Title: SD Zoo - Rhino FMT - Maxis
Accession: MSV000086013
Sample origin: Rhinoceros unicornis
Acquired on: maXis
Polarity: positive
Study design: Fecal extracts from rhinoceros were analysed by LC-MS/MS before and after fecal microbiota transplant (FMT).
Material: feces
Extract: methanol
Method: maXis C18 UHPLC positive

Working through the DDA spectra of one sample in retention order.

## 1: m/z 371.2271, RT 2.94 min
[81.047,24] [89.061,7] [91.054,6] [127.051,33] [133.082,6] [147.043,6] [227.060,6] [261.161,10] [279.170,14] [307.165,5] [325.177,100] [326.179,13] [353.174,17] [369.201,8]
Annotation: No confident match or formula.

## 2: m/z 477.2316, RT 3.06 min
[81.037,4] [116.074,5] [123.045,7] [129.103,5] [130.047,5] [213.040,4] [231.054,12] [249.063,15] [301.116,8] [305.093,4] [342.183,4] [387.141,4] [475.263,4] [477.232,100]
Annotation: Not annotated.

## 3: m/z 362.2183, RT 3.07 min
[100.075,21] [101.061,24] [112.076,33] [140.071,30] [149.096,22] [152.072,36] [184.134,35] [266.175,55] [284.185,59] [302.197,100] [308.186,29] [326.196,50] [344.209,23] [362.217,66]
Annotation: C17H32NO7+; most likely C17H31NO7 as [M+H]+. No structure assigned. (p = 0.98).
Fragment ions: 362.217 = C17H32NO7+ precursor | 344.209 = C17H30NO6+ (loss of H2O) | 326.196 = C17H28NO5+ (loss of 2 H2O) | 308.186 = C17H26NO4+ (loss of 3 H2O) | 302.197 = C15H28NO5+ (loss of C2H4O2) | 284.185 = C15H26NO4+ (loss of C2H6O3) | 266.175 = C15H24NO3+ (loss of C2H8O4) | 184.134 = C10H18NO2+ | 152.072 = C8H10NO2+ | 149.096 = C10H13O+ | 140.071 = C7H10NO2+ | 112.076 = C6H10NO+ | 101.061 = C5H9O2+ | 100.075 = C5H10NO+
